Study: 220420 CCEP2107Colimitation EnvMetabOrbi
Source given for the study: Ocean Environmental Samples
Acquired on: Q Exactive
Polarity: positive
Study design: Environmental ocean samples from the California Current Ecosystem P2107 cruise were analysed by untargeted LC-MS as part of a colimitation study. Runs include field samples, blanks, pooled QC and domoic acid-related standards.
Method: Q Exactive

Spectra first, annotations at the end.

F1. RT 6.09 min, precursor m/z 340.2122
strong (>30%): 141.0911 [C8H13O2+] 305.1386 322.2017 [C18H28NO4+ (H2O lost)] 323.1495
medium (5-30%): 89.0599 91.0543 [C7H7+] 119.0857 [C9H11+] 129.0911 [C7H13O2+] 131.0856 [C10H11+] 133.0861 145.1013 [C11H13+] 171.1169 [C13H15+] 195.1228 [C8H19O5+] 199.1119 217.1227 245.1175 [C15H17O3+ (C3H13NO2 lost)] 259.1332 [C16H19O3+ (C2H11NO2 lost)] 277.1439 [C16H21O4+ (C2H9NO lost)] 287.1280 291.1809 304.1911 [C18H26NO3+ (2 H2O lost)] 305.1743 [C18H25O4+ (H2O + NH3 lost)]
F2. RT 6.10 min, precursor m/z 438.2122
strong (>30%): 357.1699 [C21H25O5+ (CH7NO3 lost)] 375.1805 [C21H27O6+ (CH5NO2 lost)] 385.1648 [C22H25O6+ (2 H2O + NH3 lost)] 403.1754 [C22H27O7+ (H2O + NH3 lost)] 421.1913
medium (5-30%): 269.1536 [C18H21O2+] 283.1331 297.1490 [C19H21O3+] 311.1641 [C20H23O3+] 315.1592 [C19H23O4+] 325.1437 [C20H21O4+] 329.1755 [C20H25O4+] 339.1592 [C21H23O4+ (CH9NO4 lost)] 343.1549 [C20H23O5+ (C2H9NO3 lost)] 361.1661 367.1537 [C22H23O5+ (H9NO3 lost)] 371.1499 [C21H23O6+ (CH9NO2 lost)] 375.1426 385.2034 389.1620 403.1376 421.1450
F3. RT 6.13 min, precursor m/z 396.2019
strong (>30%): 151.0755 [C9H11O2+] 315.1593 [C19H23O4+ (CH7NO3 lost)] 333.1702 [C19H25O5+ (CH5NO2 lost)] 343.1544 [C20H23O5+ (2 H2O + NH3 lost)] 361.1650 [C20H25O6+ (H2O + NH3 lost)] 379.1761 [C20H27O7+ (NH3 lost)]
medium (5-30%): 117.0547 [C5H9O3+] 123.0806 [C8H11O+] 183.1016 [C10H15O3+] 241.1229 255.1382 [C17H19O2+] 269.1537 [C18H21O2+] 273.1487 [C17H21O3+] 283.1331 [C18H19O3+] 297.1489 [C19H21O3+ (CH9NO4 lost)] 301.1438 [C18H21O4+ (C2H9NO3 lost)] 319.1544 [C18H23O5+ (C2H7NO2 lost)] 333.1331 [C18H21O6+ (C2H9NO lost)] 347.1496 [C19H23O6+ (CH7NO lost)] 361.1271 379.1371 396.2018 [C20H30NO7+ (precursor)]
F4. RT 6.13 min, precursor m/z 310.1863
strong (>30%): 101.0598 [C5H9O2+] 143.1068 [C8H15O2+]
medium (5-30%): 83.0858 [C6H11+] 111.0806 [C7H11O+] 117.0547 [C5H9O3+] 141.0911 [C8H13O2+] 275.1281 293.1376
weak (<5%): 89.0599 103.0390 129.0911 [C7H13O2+] 131.0704 151.0966 [C6H15O4+] 229.1225 247.1330
F5. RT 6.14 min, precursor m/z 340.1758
strong (>30%): 199.1118 [C14H15O+] 217.1227 [C14H17O2+] 277.1438 [C16H21O4+ (CH5NO2 lost)] 305.1386 [C17H21O5+ (H2O + NH3 lost)] 323.1490 [C17H23O6+ (NH3 lost)]
medium (5-30%): 159.1170 [C12H15+] 171.1168 [C13H15+] 173.1326 [C13H17+] 201.1276 [C14H17O+] 207.1017 [C12H15O3+] 227.1071 [C15H15O2+] 231.1382 [C15H19O2+] 245.1175 [C15H17O3+ (C2H9NO3 lost)] 255.1017 [C16H15O3+ (CH11NO3 lost)] 259.1332 [C16H19O3+ (CH7NO3 lost)] 259.1689 263.1279 [C15H19O4+ (C2H7NO2 lost)] 273.1128 [C16H17O4+ (CH9NO2 lost)] 287.1280 [C17H19O4+ (2 H2O + NH3 lost)] 287.1642 305.1744 323.1856
F6. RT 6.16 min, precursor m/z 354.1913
strong (>30%): 115.0755 [C6H11O2+] 117.0548 [C5H9O3+] 273.1487 [C17H21O3+ (CH7NO3 lost)] 291.1592 [C17H23O4+ (CH5NO2 lost)] 301.1437 [C18H21O4+ (2 H2O + NH3 lost)] 319.1542 [C18H23O5+ (H2O + NH3 lost)] 337.1649 [C18H25O6+ (NH3 lost)]
medium (5-30%): 101.0598 [C5H9O2+] 217.1228 [C14H17O2+] 227.1432 [C16H19O+] 231.1383 [C15H19O2+] 245.1173 [C15H17O3+] 245.1539 [C16H21O2+] 255.1380 [C17H19O2+ (CH9NO4 lost)] 259.1331 [C16H19O3+ (C2H9NO3 lost)] 263.1280 [C15H19O4+ (C3H9NO2 lost)] 277.1438 [C16H21O4+ (C2H7NO2 lost)] 291.1233 [C16H19O5+ (C2H9NO lost)] 304.1192 319.1177 337.1277 354.1939 [C18H28NO6+ (precursor)]
F7. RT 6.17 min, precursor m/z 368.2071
strong (>30%): 287.1280 [C17H19O4+ (C2H11NO2 lost)] 287.1642 [C18H23O3+ (CH7NO3 lost)] 305.1385 [C17H21O5+ (C2H9NO lost)] 305.1747 [C18H25O4+ (CH5NO2 lost)] 315.1592 [C19H23O4+ (2 H2O + NH3 lost)] 333.1331 333.1703 [C19H25O5+ (H2O + NH3 lost)] 351.1432 351.1812 [C19H27O6+ (NH3 lost)]
medium (5-30%): 227.1432 [C16H19O+] 245.1537 [C16H21O2+] 255.1384 [C17H19O2+] 259.1333 [C16H19O3+] 259.1691 [C17H23O2+] 269.1537 [C18H21O2+ (CH9NO4 lost)] 273.1125 [C16H17O4+ (C3H13NO2 lost)] 273.1487 [C17H21O3+ (C2H9NO3 lost)] 291.1229 [C16H19O5+ (C3H11NO lost)] 315.1227 319.1175 319.1547 [C18H23O5+ (CH7NO lost)] 368.2122
F8. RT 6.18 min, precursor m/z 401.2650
strong (>30%): 100.1122 [C6H14N+] 210.1492 [C12H20NO2+]
medium (5-30%): 111.0442 [C6H7O2+] 128.0707 [C6H10NO2+] 135.0806 [C9H11O+] 182.1542 [C11H20NO+] 227.1757 [C12H23N2O2+] 228.1600 [C12H22NO3+] 242.1755 [C13H24NO3+] 259.2019 [C13H27N2O3+] 337.2127 [C18H29N2O4+ (C2H8O2 lost)] 369.2390 [C19H33N2O5+ (CH4O lost)] 401.2642 [C20H37N2O6+ (precursor)]
weak (<5%): 83.0858 84.0810 100.0757 127.0865 140.0706 [C7H10NO2+] 173.0926 209.1651 338.1731 366.1635
F9. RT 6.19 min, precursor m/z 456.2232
strong (>30%): 297.1488 [C19H21O3+] 315.1592 [C19H23O4+] 343.1546 [C20H23O5+] 357.1699 [C21H25O5+ (CH9NO4 lost)] 361.1652 [C20H25O6+ (C2H9NO3 lost)] 375.1805 [C21H27O6+ (CH7NO3 lost)] 379.1783 389.1620 393.1916 [C21H29O7+ (CH5NO2 lost)] 403.1759 [C22H27O7+ (2 H2O + NH3 lost)] 421.1444 421.1860 [C22H29O8+ (H2O + NH3 lost)] 439.2070
medium (5-30%): 255.1389 292.8808 325.1433 [C20H21O4+] 329.1383 [C19H21O5+] 329.1754 [C20H25O4+] 361.1272 375.1425 385.1627 393.1529
F10. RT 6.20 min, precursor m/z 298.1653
strong (>30%): 217.1227 [C14H17O2+ (CH7NO3 lost)] 263.1282 [C15H19O4+ (H2O + NH3 lost)] 281.1387 [C15H21O5+ (NH3 lost)]
medium (5-30%): 135.0806 [C9H11O+] 151.0755 [C9H11O2+] 189.1276 [C13H17O+] 235.1332 [C14H19O3+ (CH5NO2 lost)]
weak (<5%): 83.0492 105.0699 121.0649 [C8H9O+] 133.1013 175.1122 179.0707 191.1431 193.1226 199.1119 203.1067 245.1175 249.1125 263.1614 298.1658 [C15H24NO5+ (precursor)]
F11. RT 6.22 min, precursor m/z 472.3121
strong (>30%): 129.0911 [C7H13O2+]
medium (5-30%): 89.0598 [C4H9O2+] 97.0649 [C6H9O+] 133.0861 [C6H13O3+] 141.0911 [C8H13O2+] 327.2017 [C14H31O8+] 437.1802
weak (<5%): 87.0805 99.0442 109.0650 177.1125 313.1443 331.1548 359.1494 373.1651 377.1601 387.1408 391.1762 405.1531 419.1646 423.1661 440.1567
F12. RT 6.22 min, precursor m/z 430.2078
strong (>30%): 89.0599 [C4H9O2+] 117.0547 [C5H9O3+] 395.1698 [C20H27O8+ (H2O + NH3 lost)]
medium (5-30%): 118.0580 133.0861 [C6H13O3+] 229.1227 [C15H17O2+] 271.1331 [C17H19O3+] 275.1281 289.1437 [C17H21O4+] 299.1280 [C18H19O4+] 303.1231 [C17H19O5+] 317.1387 [C18H21O5+] 331.1543 [C19H23O5+ (CH9NO4 lost)] 335.1493 [C18H23O6+ (C2H9NO3 lost)] 345.1333 [C19H21O6+ (CH11NO3 lost)] 349.1648 [C19H25O6+ (CH7NO3 lost)] 353.1600 [C18H25O7+ (C2H7NO2 lost)] 363.1439 [C19H23O7+ (CH9NO2 lost)] 367.1756 [C19H27O7+ (CH5NO2 lost)] 377.1588 377.1976 381.1557 [C19H25O8+ (CH7NO lost)]
F13. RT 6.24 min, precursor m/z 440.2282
strong (>30%): 151.0755 [C9H11O2+] 299.1279 313.1436 [C19H21O4+] 327.1595 [C20H23O4+] 331.1541 [C19H23O5+] 341.1753 [C21H25O4+ (CH9NO4 lost)] 345.1333 [C19H21O6+ (C3H13NO2 lost)] 345.1705 [C20H25O5+ (C2H9NO3 lost)] 359.1483 [C20H23O6+ (C2H11NO2 lost)] 359.1861 [C21H27O5+ (CH7NO3 lost)] 369.1696 [C22H25O5+ (H9NO3 lost)] 373.1656 [C21H25O6+ (CH9NO2 lost)] 377.1594 [C20H25O7+ (C2H9NO lost)] 387.1418 387.1810 [C22H27O6+ (2 H2O + NH3 lost)] 391.1337 405.1528 405.1922 [C22H29O7+ (H2O + NH3 lost)] 423.1544 423.2044
medium (5-30%): 99.0442 [C5H7O2+] 299.1642 [C19H23O3+]
F14. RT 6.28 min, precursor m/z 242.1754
strong (>30%): 161.1327 [C12H17+ (CH7NO3 lost)] 179.1432 [C12H19O+ (CH5NO2 lost)] 189.1276 [C13H17O+ (2 H2O + NH3 lost)] 207.1382 [C13H19O2+ (H2O + NH3 lost)] 225.1488 [C13H21O3+ (NH3 lost)] 242.1744 [C13H24NO3+ (precursor)]
medium (5-30%): 81.0701 [C6H9+] 95.0856 [C7H11+] 97.0649 [C6H9O+] 105.0700 [C8H9+] 116.0708 [C5H10NO2+] 119.0857 [C9H11+] 121.1013 [C9H13+] 123.0805 [C8H11O+] 133.1013 [C10H13+] 135.1169 [C10H15+] 137.1327 [C10H17+] 141.0911 [C8H13O2+] 147.1169 [C11H15+ (C2H9NO3 lost)] 163.1119 [C11H15O+ (C2H9NO2 lost)] 171.1170 [C13H15+ (H9NO3 lost)] 193.0860
F15. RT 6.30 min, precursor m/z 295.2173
strong (>30%): 295.2179 [C20H27N2+ (precursor)]
medium (5-30%): 91.0544 [C7H7+] 117.0700 [C9H9+] 148.1122 [C10H14N+] 202.1466 [C13H18N2+•]
weak (<5%): 107.0857 [C8H11+] 111.0918 [C6H11N2+] 119.0856 [C9H11+] 134.0966 [C9H12N+] 161.0965 175.1122 189.0913 189.1273 203.1069 203.1559 217.1222 231.1381 235.1331 249.1487 259.1337 260.1580 277.1446
F16. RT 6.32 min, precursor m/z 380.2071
strong (>30%): 299.1644 [C19H23O3+ (CH7NO3 lost)] 327.1594 [C20H23O4+ (2 H2O + NH3 lost)] 345.1330 345.1705 [C20H25O5+ (H2O + NH3 lost)] 363.1432 363.1814 [C20H27O6+ (NH3 lost)]
medium (5-30%): 205.1227 [C13H17O2+] 247.1330 [C15H19O3+] 257.1179 257.1540 [C17H21O2+] 271.1336 [C17H19O3+] 271.1696 [C18H23O2+] 281.1538 [C19H21O2+ (CH9NO4 lost)] 285.1488 [C18H21O3+ (C2H9NO3 lost)] 299.1282 [C18H19O4+ (C2H11NO2 lost)] 303.1234 [C17H19O5+ (C3H11NO lost)] 303.1597 [C18H23O4+ (C2H7NO2 lost)] 309.1489 [C20H21O3+ (H9NO3 lost)] 317.1389 [C18H21O5+ (C2H9NO lost)] 317.1755 [C19H25O4+ (CH5NO2 lost)] 327.1228 380.2102 [C20H30NO6+ (precursor)]
F17. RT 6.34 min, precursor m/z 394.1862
strong (>30%): 313.1437 [C19H21O4+ (CH7NO3 lost)] 331.1543 [C19H23O5+ (CH5NO2 lost)] 359.1488 [C20H23O6+ (H2O + NH3 lost)] 359.1865 377.1595 [C20H25O7+ (NH3 lost)]
medium (5-30%): 157.1015 [C12H13+] 225.1284 [C16H17O+] 239.1074 243.1379 [C16H19O2+] 253.1232 [C17H17O2+] 267.1380 [C18H19O2+] 271.1331 [C17H19O3+] 281.1172 [C18H17O3+] 285.1486 [C18H21O3+] 295.1333 [C19H19O3+ (CH9NO4 lost)] 299.1282 [C18H19O4+ (C2H9NO3 lost)] 299.1644 [C19H23O3+ (CH5NO4 lost)] 313.1802 317.1388 [C18H21O5+ (C2H7NO2 lost)] 341.1383 [C20H21O5+ (2 H2O + NH3 lost)] 341.1754 377.1979
F18. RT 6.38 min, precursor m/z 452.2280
strong (>30%): 81.0701 [C6H9+] 159.0804 [C11H11O+] 195.0577 228.0496 [C9H10NO6+] 353.1754 [C22H25O4+ (CH9NO4 lost)] 357.1713 371.1483 [C21H23O6+ (C2H11NO2 lost)] 371.1866 [C22H27O5+ (CH7NO3 lost)] 389.1587 389.1980 399.1815 [C23H27O6+ (2 H2O + NH3 lost)] 416.3169 417.1514 417.1923 [C23H29O7+ (H2O + NH3 lost)] 434.1464 435.1617 435.2148
medium (5-30%): 109.0650 [C7H9O+] 283.1337 311.1648 [C20H23O3+] 339.1600 [C21H23O4+] 403.1828
F19. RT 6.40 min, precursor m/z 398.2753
strong (>30%): 89.0599 [C4H9O2+] 101.0599 [C5H9O2+] 133.0861 [C6H13O3+] 169.1226 [C10H17O2+] 345.1702 363.1812
medium (5-30%): 99.0442 [C5H7O2+] 117.0548 [C5H9O3+] 187.1120 [C13H15O+] 217.1227 [C14H17O2+] 255.1747 261.1126 285.1488 287.1284 299.1646 303.1229 317.1386 317.1754 335.1490 363.1430 381.1537 381.1919
F20. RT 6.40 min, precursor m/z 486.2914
strong (>30%): 103.0392 [C4H7O3+] 129.0912 [C7H13O2+] 155.1069 [C9H15O2+]
medium (5-30%): 87.0443 [C4H7O2+] 89.0599 [C4H9O2+] 97.0651 [C6H9O+] 99.0443 [C5H7O2+] 133.0860 [C6H13O3+] 141.0912 [C8H13O2+] 373.1653 388.2859 433.1841 451.2015
weak (<5%): 107.0857 131.0706 [C6H11O3+] 147.0656 [C6H11O4+] 341.1789 345.1702 391.1802 401.1558 405.1986 419.1741
F21. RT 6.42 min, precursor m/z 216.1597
strong (>30%): 121.1013 [C9H13+ (C2H9NO3 lost)] 139.1119 [C9H15O+ (C2H7NO2 lost)] 184.1334 [C10H18NO2+ (CH4O lost)]
medium (5-30%): 81.0701 [C6H9+] 93.0700 [C7H9+] 97.1013 [C7H13+] 138.1279 [C9H16N+ (C2H6O3 lost)] 149.0963 [C10H13O+ (CH9NO2 lost)] 156.1385 [C9H18NO+ (C2H4O2 lost)] 166.1228 [C10H16NO+ (CH6O2 lost)]
weak (<5%): 79.0545 95.0857 [C7H11+] 97.0650 [C6H9O+] 107.0856 [C8H11+] 111.1170 [C8H15+] 131.0857 [C10H11+ (CH11NO3 lost)] 167.1069 185.1173
F22. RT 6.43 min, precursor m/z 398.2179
strong (>30%): 101.0599 [C5H9O2+] 117.0548 [C5H9O3+] 317.1752 [C19H25O4+ (CH7NO3 lost)] 345.1700 [C20H25O5+ (2 H2O + NH3 lost)] 363.1430 363.1811 [C20H27O6+ (H2O + NH3 lost)] 381.1537 381.1918 [C20H29O7+ (NH3 lost)]
medium (5-30%): 169.1225 [C10H17O2+] 217.1225 [C14H17O2+] 257.1539 [C17H21O2+] 285.1487 [C18H21O3+] 287.1278 [C17H19O4+] 289.1435 [C17H21O4+] 299.1644 [C19H23O3+ (CH9NO4 lost)] 303.1230 [C17H19O5+ (C3H13NO2 lost)] 303.1593 [C18H23O4+ (C2H9NO3 lost)] 317.1384 [C18H21O5+ (C2H11NO2 lost)] 335.1487 [C18H23O6+ (C2H9NO lost)] 335.1860 [C19H27O5+ (CH5NO2 lost)] 345.1327 349.1280
F23. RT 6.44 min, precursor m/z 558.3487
strong (>30%): 89.0599 [C4H9O2+] 99.0442 [C5H7O2+] 133.0861 [C6H13O3+]
medium (5-30%): 81.0702 [C6H9+] 87.0443 [C4H7O2+] 99.0806 [C6H11O+] 117.0548 [C5H9O3+] 143.1069 [C8H15O2+] 177.1125 [C8H17O4+] 303.1809 [C15H27O6+] 347.2069 541.3217 [C25H49O12+ (NH3 lost)]
weak (<5%): 79.0545 107.0856 131.0706 143.0706 151.0967 187.1329 195.1228 [C8H19O5+] 215.1283 231.1589 391.2339
F24. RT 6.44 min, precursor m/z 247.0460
strong (>30%): 230.0434 [C10H14O2S2+•] 232.0226 [C9H12O3S2+•] 247.0461 [C10H15O3S2+ (precursor)]
medium (5-30%): 169.0320 [C8H9O2S+ (C2H6OS lost)] 184.0555 [C9H12O2S+•] 215.0197 [C9H11O2S2+ (CH4O lost)] 216.9991 [C8H9O3S2+ (C2H6 lost)]
weak (<5%): 124.0872 145.1015 159.1173 165.0913 187.1119 191.0704 201.1274 229.1212
F25. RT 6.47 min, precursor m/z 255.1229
strong (>30%): 135.0806 [C9H11O+] 181.0862 [C10H13O3+ (C3H6O2 lost)] 195.1018 [C11H15O3+ (C2H4O2 lost)]
medium (5-30%): 163.0756 [C10H11O2+ (C3H8O3 lost)] 177.0913 [C11H13O2+ (C2H6O3 lost)] 209.1173 [C12H17O3+ (CH2O2 lost)] 255.1212 [C13H19O5+ (precursor)]
weak (<5%): 107.0856 121.0649 131.0857 149.0964 [C10H13O+] 151.0757 155.1068 159.0807 [C11H11O+ (C2H8O4 lost)] 163.1119 187.0756 191.1071 205.0864 223.0970 237.1125 [C13H17O4+ (H2O lost)]

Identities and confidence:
F1 (340.2122): The ion is C18H30NO5+.
F2 (438.2122): C22H32NO8+; most likely C22H28O8 as [M+NH4]+. No structure assigned.
F3 (396.2019): C20H30NO7+; most likely C20H26O7 as [M+NH4]+. No structure assigned.
F4 (310.1863): C13H28NO7+; most likely C13H24O7 as [M+NH4]+. No structure assigned.
F5 (340.1758): C17H26NO6+; most likely C17H22O6 as [M+NH4]+. No structure assigned.
F6 (354.1913): C18H28NO6+; most likely C18H24O6 as [M+NH4]+. No structure assigned.
F7 (368.2071): C19H30NO6+; most likely C19H26O6 as [M+NH4]+. No structure assigned. Estimated probability 0.97.
F8 (401.2650): C20H37N2O6+; most likely C20H36N2O6 as [M+H]+. No structure assigned. Class: Fatty Acyls.
Chance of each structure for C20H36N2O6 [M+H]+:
- COC(=O)CCCCC(=O)NCCCCCCNC(=O)CCCCC(=O)OC (0.24)
- O=C(O)CCCCCC(=O)NCCCCCCNC(=O)CCCCCC(=O)O (0.03)
- none of these (0.73)
F9 (456.2232): C22H34NO9+; most likely C22H30O9 as [M+NH4]+. No structure assigned.
F10 (298.1653): C15H24NO5+; most likely C15H20O5 as [M+NH4]+. No structure assigned.
F11 (472.3121): C21H46NO10+; most likely C21H42O10 as [M+NH4]+. No structure assigned.
F12 (430.2078): C20H32NO9+; most likely C20H28O9 as [M+NH4]+. No structure assigned. Estimated probability 0.91.
F13 (440.2282): C22H34NO8+; most likely C22H30O8 as [M+NH4]+. No structure assigned.
F14 (242.1754): The ion is C13H24NO3+.
F15 (295.2173): The ion is C20H27N2+. Estimated probability 0.99.
F16 (380.2071): C20H30NO6+; most likely C20H26O6 as [M+NH4]+. No structure assigned. Estimated probability 0.96.
F17 (394.1862): The ion is C20H28NO7+. Estimated probability 1.00.
F18 (452.2280): The ion is C23H34NO8+. Estimated probability 0.99.
F19 (398.2753): C18H40NO8+; most likely C18H36O8 as [M+NH4]+. No structure assigned.
F20 (486.2914): C21H44NO11+; most likely C21H40O11 as [M+NH4]+. No structure assigned. Class: Carboxylic acids and derivatives.
F21 (216.1597): C11H22NO3+; most likely C11H21NO3 as [M+H]+. No structure assigned. Class: Fatty Acyls.
F22 (398.2179): C20H32NO7+; most likely C20H28O7 as [M+NH4]+. No structure assigned.
F23 (558.3487): C25H52NO12+; most likely C25H48O12 as [M+NH4]+. No structure assigned. Estimated probability 0.99.
F24 (247.0460): C10H15O3S2+; most likely C10H14O3S2 as [M+H]+. No structure assigned. Estimated probability 0.92.
F25 (255.1229): C13H19O5+; most likely C13H18O5 as [M+H]+. No structure assigned.
